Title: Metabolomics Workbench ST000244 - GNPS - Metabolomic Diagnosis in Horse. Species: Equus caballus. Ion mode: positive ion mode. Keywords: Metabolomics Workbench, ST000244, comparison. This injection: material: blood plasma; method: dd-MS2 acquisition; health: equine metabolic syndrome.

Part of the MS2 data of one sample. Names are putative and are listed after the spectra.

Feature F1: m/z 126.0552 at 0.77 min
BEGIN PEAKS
- '81.0342','100' [C5H5O+ loss of CH3NO]
- '69.0343','78' [C4H5O+ loss of C2H3NO]
- '109.0288','46' [C6H5O2+ loss of NH3]
- '99.0446','28' [C5H7O2+ loss of HCN]
- '53.0395','28' [C4H5+ loss of C2H3NO2]
- '83.0498','26' [C5H7O+ loss of HNCO]
- '97.0290','26' [C5H5O2+ loss of CH3N]
- '55.0187','25' [C3H3O+ loss of C3H5NO]
- '83.0135','22' [C4H3O2+ loss of C2H5N]
- '55.0551','18' [C4H7+ loss of C2HNO2]
- '71.0499','18' [C4H7O+ loss of C2HNO]
- '85.0290','12' [C4H5O2+ loss of C2H3N]
- '84.9603','10'
- '98.0605','8' [C5H8NO+ loss of CO]
- '90.9039','8'
- '126.0561','7' [C6H8NO2+ (precursor)]
- '109.0765','7'
- '57.0343','5' [C3H5O+ loss of C3H3NO]
- '84.0450','5' [C4H6NO+ loss of C2H2O]
- '108.0447','5' [C6H6NO+ loss of H2O]
- '70.0658','5' [C4H8N+ loss of C2O2]
- '81.0705','4'
END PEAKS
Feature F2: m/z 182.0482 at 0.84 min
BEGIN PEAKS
- '56.0503','100' [C3H6N+ loss of C2H6O4S]
- '136.0428','33' [C4H10NO2S+ loss of CH2O2]
- '182.0483','14' [C5H12NO4S+ (precursor)]
END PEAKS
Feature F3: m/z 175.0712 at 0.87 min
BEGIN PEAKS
- '84.0451','100' [C4H6NO+ loss of C2H5NO3]
- '130.0501','50' [C5H8NO3+ loss of CH3NO]
- '86.0607','32' [C4H8NO+ loss of C2H3NO3]
- '129.0659','24' [C5H9N2O2+ loss of CH2O2]
- '68.0503','18' [C4H6N+ loss of C2H5NO4]
- '112.0397','17' [C5H6NO2+ loss of CH5NO2]
- '70.0659','11' [C4H8N+ loss of C2H3NO4]
- '158.0450','11' [C6H8NO4+ loss of NH3]
- '114.0555','9' [C5H8NO2+ loss of CH3NO2]
- '175.0717','8' [C6H11N2O4+ (precursor)]
- '95.0495','7'
- '151.9379','7'
- '159.0764','7'
- '111.0444','7'
- '102.0553','6' [C4H8NO2+ loss of C2H3NO2]
- '125.0025','6'
- '83.0498','5' [C5H7O+ loss of CH4N2O3]
- '113.0712','5' [C5H9N2O+ loss of CH2O3]
- '88.0398','5' [C3H6NO2+ loss of C3H5NO2]
- '116.0712','4' [C5H10NO2+ loss of CHNO2]
- '84.9603','3'
- '140.0343','3'
END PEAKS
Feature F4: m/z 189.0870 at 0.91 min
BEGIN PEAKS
- '76.0764','100' [C3H10NO+ loss of C4H3NO3]
- '102.0554','33' [C4H8NO2+ loss of C3H5NO2]
- '84.0450','19' [C4H6NO+ loss of C3H7NO3]
- '171.0763','10' [C7H11N2O3+ loss of H2O]
- '130.0499','8' [C5H8NO3+ loss of C2H5NO]
- '58.0660','8' [C3H8N+ loss of C4H5NO4]
- '56.0503','6' [C3H6N+ loss of C4H7NO4]
- '59.0738','5'
- '189.0872','4' [C7H13N2O4+ (precursor)]
END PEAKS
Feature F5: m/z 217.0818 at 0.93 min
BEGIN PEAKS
- '102.0554','100' [C4H8NO2+ loss of C4H5NO3]
- '189.0871','66' [C7H13N2O4+ loss of CO]
- '143.0816','26' [C6H11N2O2+ loss of C2H2O3]
- '56.0503','12' [C3H6N+ loss of C5H7NO5]
- '58.0660','11' [C3H8N+ loss of C5H5NO5]
- '171.0765','7' [C7H11N2O3+ loss of CH2O2]
- '217.0817','5' [C8H13N2O5+ (precursor)]
- '145.0970','4' [C6H13N2O2+ loss of C2O3]
- '70.0658','4'
END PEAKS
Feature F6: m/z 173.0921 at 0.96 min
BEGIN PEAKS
- '145.0972','100' [C6H13N2O2+ loss of CO]
- '58.0660','48' [C3H8N+ loss of C4H5NO3]
- '102.0554','38' [C4H8NO2+ loss of C3H5NO]
- '173.0922','19' [C7H13N2O3+ (precursor)]
- '70.0659','13' [C4H8N+ loss of C3H5NO3]
- '127.0866','12' [C6H11N2O+ loss of CH2O2]
- '128.0708','11' [C6H10NO2+ loss of CH3NO]
- '99.0922','9' [C5H11N2+ loss of C2H2O3]
- '116.0709','8' [C5H10NO2+ loss of C2H3NO]
- '100.0763','7' [C5H10NO+ loss of C2H3NO2]
- '84.0814','7' [C5H10N+ loss of C2H3NO3]
- '114.0556','5' [C5H8NO2+ loss of C2H5NO]
- '101.1078','5' [C5H13N2+ loss of C2O3]
- '56.0503','5' [C3H6N+ loss of C4H7NO3]
- '146.1008','4'
- '110.0715','3'
END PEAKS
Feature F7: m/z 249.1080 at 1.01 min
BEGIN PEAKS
- '116.0710','100' [C5H10NO2+ loss of C4H7NO4]
- '160.0605','18' [C6H10NO4+ loss of C3H7NO2]
- '132.0657','11' [C5H10NO3+ loss of C4H7NO3]
- '249.1084','5' [C9H17N2O6+ (precursor)]
- '117.0742','3'
END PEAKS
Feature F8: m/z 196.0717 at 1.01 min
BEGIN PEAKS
- '124.0872','100' [C6H10N3+ loss of C2O3]
- '76.0764','72'
- '95.0609','32' [C5H7N2+ loss of C3H3NO3]
- '172.9527','25'
- '168.0777','20' [C7H10N3O2+ loss of CO]
- '70.0658','18' [C4H8N+ loss of C4H2N2O3]
- '151.0507','11' [C7H7N2O2+ loss of CH3NO]
- '152.0688','10'
- '176.9814','10'
- '178.9693','9'
- '107.0610','8' [C6H7N2+ loss of C2H3NO3]
- '190.9653','8'
- '190.9510','7'
- '134.9785','7'
- '133.0393','5' [C7H5N2O+ loss of CH5NO2]
- '122.0712','5' [C6H8N3+ loss of C2H2O3]
- '98.9846','5'
- '53.0167','4'
- '56.9658','4'
END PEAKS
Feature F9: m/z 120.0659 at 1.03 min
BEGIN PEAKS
- '58.0660','100' [C3H8N+ loss of CH2O3]
- '120.0658','78' [C4H10NO3+ (precursor)]
- '84.9603','28'
- '103.0633','17'
- '102.0554','8' [C4H8NO2+ loss of H2O]
- '74.0609','3'
END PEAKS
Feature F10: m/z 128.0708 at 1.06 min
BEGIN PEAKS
- '82.0658','100' [C5H8N+ loss of CH2O2]
- '128.0708','35' [C6H10NO2+ (precursor)]
- '55.0551','23' [C4H7+ loss of C2H3NO2]
- '99.0038','10'
- '105.0038','7'
- '100.0761','5' [C5H10NO+ loss of CO]
- '100.0250','5'
- '118.0353','4'
- '97.0079','4'
- '84.0815','3'
- '82.0294','3'
- '83.0690','3'
- '83.0498','3'
END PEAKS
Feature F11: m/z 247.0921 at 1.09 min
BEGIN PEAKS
- '160.0606','100' [C6H10NO4+ loss of C3H5NO2]
- '132.0657','99' [C5H10NO3+ loss of C4H5NO3]
- '114.0552','22' [C5H8NO2+ loss of C4H7NO4]
- '88.0400','16' [C3H6NO2+ loss of C6H9NO4]
- '102.0555','13' [C4H8NO2+ loss of C5H7NO4]
- '159.0761','13'
- '130.0499','11' [C5H8NO3+ loss of C4H7NO3]
- '188.0794','9'
- '116.0709','9' [C5H10NO2+ loss of C4H5NO4]
- '86.0608','8' [C4H8NO+ loss of C5H7NO5]
- '142.0503','8' [C6H8NO3+ loss of C3H7NO3]
- '114.0666','3'
- '74.0608','3'
- '60.0453','3'
END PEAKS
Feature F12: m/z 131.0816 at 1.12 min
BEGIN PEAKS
- '84.0450','100' [C4H6NO+ loss of CH5NO]
- '131.0816','95' [C5H11N2O2+ (precursor)]
- '72.9379','89'
- '102.0554','83' [C4H8NO2+ loss of CH3N]
- '56.0503','80' [C3H6N+ loss of C2H5NO2]
- '85.0767','76' [C4H9N2+ loss of CH2O2]
- '74.0608','59' [C3H8NO+ loss of C2H3NO]
- '114.0917','51'
- '84.9603','47'
- '86.0606','47' [C4H8NO+ loss of CH3NO]
- '90.9482','44'
- '72.0815','39' [C4H10N+ loss of CHNO2]
- '113.9641','38'
- '90.0554','36' [C3H8NO2+ loss of C2H3N]
- '84.0815','25'
- '114.0553','22' [C5H8NO2+ loss of NH3]
- '60.0453','22' [C2H6NO+ loss of C3H5NO]
- '88.0399','19' [C3H6NO2+ loss of C2H5N]
- '58.0660','18' [C3H8N+ loss of C2H3NO2]
- '72.0451','13' [C3H6NO+ loss of C2H5NO]
- '69.0341','13' [C4H5O+ loss of CH6N2O]
- '72.0688','13'
- '108.9584','12'
- '56.9656','12'
- '85.0484','11'
- '71.0498','11' [C4H7O+ loss of CH4N2O]
- '102.9706','10'
- '122.0196','10'
- '68.0503','6' [C4H6N+ loss of CH5NO2]
- '70.0659','6' [C4H8N+ loss of CH3NO2]
- '97.0082','5'
- '90.9039','4'
- '67.0552','3'
- '102.0918','3'
- '86.0968','3'
END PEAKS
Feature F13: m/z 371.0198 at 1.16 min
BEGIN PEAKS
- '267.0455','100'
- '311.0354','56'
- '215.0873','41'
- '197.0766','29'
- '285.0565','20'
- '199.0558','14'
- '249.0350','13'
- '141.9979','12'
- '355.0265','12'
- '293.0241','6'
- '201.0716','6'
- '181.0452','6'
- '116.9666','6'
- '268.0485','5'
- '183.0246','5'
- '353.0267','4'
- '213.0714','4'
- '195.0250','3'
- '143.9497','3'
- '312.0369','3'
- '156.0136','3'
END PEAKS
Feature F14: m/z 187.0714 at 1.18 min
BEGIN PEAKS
- '187.0714','100' [C7H11N2O4+ (precursor)]
- '114.0553','76' [C5H8NO2+ loss of C2H3NO2]
- '84.0450','35' [C4H6NO+ loss of C3H5NO3]
- '142.0500','33' [C6H8NO3+ loss of CH3NO]
- '130.0500','32' [C5H8NO3+ loss of C2H3NO]
- '84.0814','31' [C5H10N+ loss of C2HNO4]
- '70.0659','28' [C4H8N+ loss of C3H3NO4]
- '124.0760','27'
- '98.0970','17'
- '175.0316','16'
- '142.0863','15'
- '112.0760','15' [C6H10NO+ loss of CHNO3]
- '68.0502','14' [C4H6N+ loss of C3H5NO4]
- '113.0713','11' [C5H9N2O+ loss of C2H2O3]
- '96.0813','9' [C6H10N+ loss of CHNO4]
- '139.0391','7'
- '128.0709','7' [C6H10NO2+ loss of CHNO2]
- '119.9757','7'
- '56.9656','7'
- '159.0767','4' [C6H11N2O3+ loss of CO]
- '96.0449','4' [C5H6NO+ loss of C2H5NO3]
- '130.0864','4'
- '115.0585','4'
- '141.1022','3'
- '124.0868','3'
- '148.0442','3'
- '166.0265','3'
- '113.1076','3'
- '82.0658','3'
- '131.9742','3'
- '114.0917','3'
- '165.0064','2'
END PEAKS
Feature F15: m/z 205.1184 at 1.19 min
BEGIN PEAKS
- '112.0760','100' [C6H10NO+ loss of C2H7NO3]
- '84.0814','44' [C5H10N+ loss of C3H7NO4]
- '124.0759','38' [C7H10NO+ loss of CH7NO3]
- '98.0969','32' [C6H12N+ loss of C2H5NO4]
- '142.0863','30' [C7H12NO2+ loss of CH5NO2]
- '72.0815','29' [C4H10N+ loss of C4H7NO4]
- '165.0071','24'
- '130.0500','23' [C5H8NO3+ loss of C3H9NO]
- '187.1075','22' [C8H15N2O3+ loss of H2O]
- '183.0176','21'
- '151.0184','13'
- '128.0708','12' [C6H10NO2+ loss of C2H7NO2]
- '175.1076','12' [C7H15N2O3+ loss of CH2O]
- '96.0813','9' [C6H10N+ loss of C2H7NO4]
- '141.1026','9' [C7H13N2O+ loss of CH2O2 + H2O]
- '133.0076','9'
- '56.9656','8'
- '144.0657','8' [C6H10NO3+ loss of C2H7NO]
- '130.0867','7' [C6H12NO2+ loss of C2H5NO2]
- '100.9914','6'
- '129.1026','5' [C6H13N2O+ loss of C2H4O3]
- '159.1127','5' [C7H15N2O2+ loss of CH2O2]
- '70.0657','5' [C4H8N+ loss of C4H9NO4]
- '205.1180','5' [C8H17N2O4+ (precursor)]
- '102.0554','5' [C4H8NO2+ loss of C4H9NO2]
- '119.0018','5'
- '113.0787','4'
- '169.0289','4'
- '187.0187','4'
- '113.1079','4'
- '146.9965','4'
- '146.0811','4'
- '84.9603','3'
- '60.0452','3'
- '56.0504','3'
- '188.0232','3'
END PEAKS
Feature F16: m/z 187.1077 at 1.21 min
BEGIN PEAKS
- '84.0814','100' [C5H10N+ loss of C3H5NO3]
- '124.0760','82' [C7H10NO+ loss of CH5NO2]
- '98.0969','61' [C6H12N+ loss of C2H3NO3]
- '142.0863','47' [C7H12NO2+ loss of CH3NO]
- '112.0761','46' [C6H10NO+ loss of C2H5NO2]
- '165.0072','35'
- '146.9964','34'
- '96.0814','29' [C6H10N+ loss of C2H5NO3]
- '128.9861','24'
- '183.0177','22'
- '128.0709','19' [C6H10NO2+ loss of C2H5NO]
- '100.9914','18'
- '70.0659','18' [C4H8N+ loss of C4H7NO3]
- '56.9657','17'
- '187.1077','16' [C8H15N2O3+ (precursor)]
- '130.0865','14' [C6H12NO2+ loss of C2H3NO]
- '119.0018','13'
- '141.1024','12' [C7H13N2O+ loss of CH2O2]
- '114.0553','8' [C5H8NO2+ loss of C3H7NO]
- '110.9756','8'
- '82.0659','8' [C5H8N+ loss of C3H7NO3]
- '113.1079','7' [C6H13N2+ loss of C2H2O3]
- '114.0915','6' [C6H12NO+ loss of C2H3NO2]
- '119.9756','6'
- '125.0793','6'
- '84.0450','5' [C4H6NO+ loss of C4H9NO2]
- '88.0399','5' [C3H6NO2+ loss of C5H9NO]
- '130.0500','4' [C5H8NO3+ loss of C3H7N]
- '56.0503','4' [C3H6N+ loss of C5H9NO3]
- '113.9641','4'
- '142.0498','3'
END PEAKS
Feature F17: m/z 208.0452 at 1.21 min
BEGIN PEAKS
- '208.0455','100' [C6H10NO7+ (precursor)]
- '146.0449','81' [C5H8NO4+ loss of CH2O3]
- '102.0555','64' [C4H8NO2+ loss of C2H2O5]
- '162.9690','57'
- '88.0399','39' [C3H6NO2+ loss of C3H4O5]
- '179.9714','28'
- '104.0347','22' [C3H6NO3+ loss of C3H4O4]
- '165.0071','18'
- '144.9588','16'
- '134.9744','13'
- '161.9610','13'
- '173.0323','12' [C6H7NO5+•]
- '183.0173','11'
- '58.0660','6' [C3H8N+ loss of C3H2O7]
- '116.9634','5'
- '100.9912','5'
- '189.0176','4'
- '60.0215','4'
- '118.0504','4' [C4H8NO3+ loss of C2H2O4]
- '145.0374','4'
- '190.9531','4'
- '153.9550','4'
- '56.9657','4'
- '162.0397','3' [C5H8NO5+ loss of CH2O2]
- '172.9430','3'
- '149.0322','3'
- '86.0246','3' [C3H4NO2+ loss of C3H6O5]
- '118.9793','3'
- '180.9782','3'
- '150.0398','3'
- '139.9762','3'
- '76.0404','3'
- '84.0813','3'
- '81.0967','2'
END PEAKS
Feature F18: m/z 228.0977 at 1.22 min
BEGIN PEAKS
- '138.1026','100' [C7H12N3+ loss of C2H2O4]
- '152.0681','36' [C3H10N3O4+ loss of C6H4]
- '197.0896','33'
- '70.0660','28' [C4H8N+ loss of C5H6N2O4]
- '170.0917','20'
- '109.0763','19' [C6H9N2+ loss of C3H5NO4]
- '114.0665','19' [C4H8N3O+ loss of C5H6O3]
- '156.1021','14' [C8H14NO2+ loss of CN2O2]
- '124.0871','14' [C6H10N3+ loss of C3H4O4]
- '182.0929','12' [C8H12N3O2+ loss of CH2O2]
- '183.0174','12'
- '133.9750','11'
- '198.0901','7'
- '165.0069','7'
- '115.9644','6'
- '210.9851','6'
- '150.9801','5'
- '110.0717','5' [C5H8N3+ loss of C4H6O4]
- '132.0658','4' [C5H10NO3+ loss of C4H4N2O]
- '175.9770','4'
- '139.1057','4'
- '153.0721','4'
END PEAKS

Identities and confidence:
F1 (126.0552): Ion formula C6H8NO2+; adduct and structure open.
F2 (182.0482): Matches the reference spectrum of methionine sulfone. Formula C5H11NO4S, ion [M+H]+, structure CS(=O)(=O)CCC(N)C(=O)O.
F3 (175.0712): Ion formula C6H11N2O4+; adduct and structure open. Class: Carboxylic acids and derivatives. Estimated probability 1.00.
F4 (189.0870): Ion formula C7H13N2O4+; adduct and structure open.
F5 (217.0818): C8H13N2O5+; most likely C8H12N2O5 as [M+H]+. No structure assigned. Class: Carboxylic acids and derivatives. Estimated probability 0.88.
Structure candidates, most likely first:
- 0.19 2-[4-(carboxymethyl)-3-oxopiperazin-1-yl]acetic acid, O=C(O)CN1CCN(CC(=O)O)C(=O)C1 as [M+H]+
- 0.13 Ethylenediaminetriacetic acid, O=C(O)CNCCN(CC(=O)O)CC(=O)O as [M+H-H2O]+
- 0.03 CC(C(=O)O)N1CC(C(=O)O)NCC1=O as [M+H]+ (in silico)
- 0.65 none of these
F6 (173.0921): C7H13N2O3+; most likely C7H12N2O3 as [M+H]+. No structure assigned. Class: Carboxylic acids and derivatives.
Structure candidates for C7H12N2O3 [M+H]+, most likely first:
- 0.09 2-(4-methyl-3-oxopiperazin-1-yl)acetic acid, CN1CCN(CC(=O)O)CC1=O
- 0.07 2-(4-methyl-2-oxopiperazin-1-yl)acetic acid, CN1CCN(CC(=O)O)C(=O)C1
- 0.07 1,4-dimethyl-5-oxopiperazine-2-carboxylic acid, CN1CC(C(=O)O)N(C)CC1=O
- 0.77 none of these
F7 (249.1080): C9H17N2O6+; most likely C9H16N2O6 as [M+H]+. No structure assigned. Class: Carboxylic acids and derivatives. Estimated probability 0.99.
Structure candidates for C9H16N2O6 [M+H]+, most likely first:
- 0.49 2-[2-[bis(carboxymethyl)amino]ethyl-methylamino]acetic acid, CN(CCN(CC(=O)O)CC(=O)O)CC(=O)O
- 0.06 CC(NCCN(CC(=O)O)CC(=O)O)C(=O)O (in silico)
- 0.45 none of these
F8 (196.0717): C8H10N3O3+; most likely C8H9N3O3 as [M+H]+. No structure assigned.
F9 (120.0659): Ion formula C4H10NO3+; adduct and structure open. Class: Carboxylic acids and derivatives. Estimated probability 1.00.
Structure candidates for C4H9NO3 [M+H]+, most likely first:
- 0.07 2-hydroxy-N,N-dimethyl-2-oxoethanamine oxide, C[N+](C)([O-])CC(=O)O (in silico)
- 0.04 2-[hydroxy(methyl)amino]propanoic acid, CC(C(=O)O)N(C)O (in silico)
- 0.89 none of these
F10 (128.0708): Ion formula C6H10NO2+; adduct and structure open. Estimated probability 1.00.
F11 (247.0921): Ion formula C9H15N2O6+; adduct and structure open. Class: Carboxylic acids and derivatives.
Structure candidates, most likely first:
- 0.17 O=C(O)CN(CO)CCN(CC(=O)O)CC(=O)O as [M+H-H2O]+
- 0.06 C=[N+](CCN(CC(=O)O)CC(=O)O)CC(=O)O as [M]+
- 0.77 none of these
F12 (131.0816): Ion formula C5H11N2O2+; adduct and structure open. Estimated probability 0.99.
F13 (371.0198): Unknown.
F14 (187.0714): Ion formula C7H11N2O4+; adduct and structure open. Class: Carboxylic acids and derivatives.
Structure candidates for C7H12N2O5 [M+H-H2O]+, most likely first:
- 0.13 5-amino-2-(carboxymethylamino)-5-oxopentanoic acid, NC(=O)CCC(NCC(=O)O)C(=O)O
- 0.03 2-[(2-amino-2-oxoethyl)amino]pentanedioic acid, NC(=O)CNC(CCC(=O)O)C(=O)O
- 0.84 none of these
F15 (205.1184): C8H17N2O4+; most likely C8H16N2O4 as [M+H]+. No structure assigned. Class: Carboxylic acids and derivatives. Estimated probability 0.95.
Structure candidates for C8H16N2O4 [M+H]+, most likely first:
- 0.10 NCCCNC(CCC(=O)O)C(=O)O
- 0.03 2-(4-aminobutylamino)butanedioic acid, NCCCCNC(CC(=O)O)C(=O)O
- 0.87 none of these
F16 (187.1077): Ion formula C8H15N2O3+; adduct and structure open. Estimated probability 1.00.
Structure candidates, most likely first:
- 0.10 CML - carboxymethyl lysine, NC(CCCCNCC(=O)O)C(=O)O as [M+H-H2O]+
- 0.05 2-(3-amino-2-oxoazepan-1-yl)acetic acid, NC1CCCCN(CC(=O)O)C1=O as [M+H]+
- 0.03 N-(1-Carboxymethyl)-lysine, NCCCCC(NCC(=O)O)C(=O)O as [M+H-H2O]+
- 0.82 none of these
F17 (208.0452): Ion formula C6H10NO7+; adduct and structure open.
Structure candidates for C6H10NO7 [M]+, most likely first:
- 0.44 tris(carboxymethyl)-hydroxyazanium, O=C(O)C[N+](O)(CC(=O)O)CC(=O)O
- 0.56 none of these
F18 (228.0977): C9H14N3O4+; most likely C9H13N3O4 as [M+H]+. No structure assigned. Class: Carboxylic acids and derivatives.
Structure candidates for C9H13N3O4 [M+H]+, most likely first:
- 0.08 O=C(O)CC(NCCc1c[nH]cn1)C(=O)O
- 0.05 Cn1cncc1CC(NCC(=O)O)C(=O)O (in silico)
- 0.03 2-(1-carboxyethylamino)-3-(1H-imidazol-5-yl)propanoic acid, CC(NC(Cc1cnc[nH]1)C(=O)O)C(=O)O
- 0.03 Cn1cncc1CC(NC(=O)CO)C(=O)O (in silico)
- 0.81 none of these
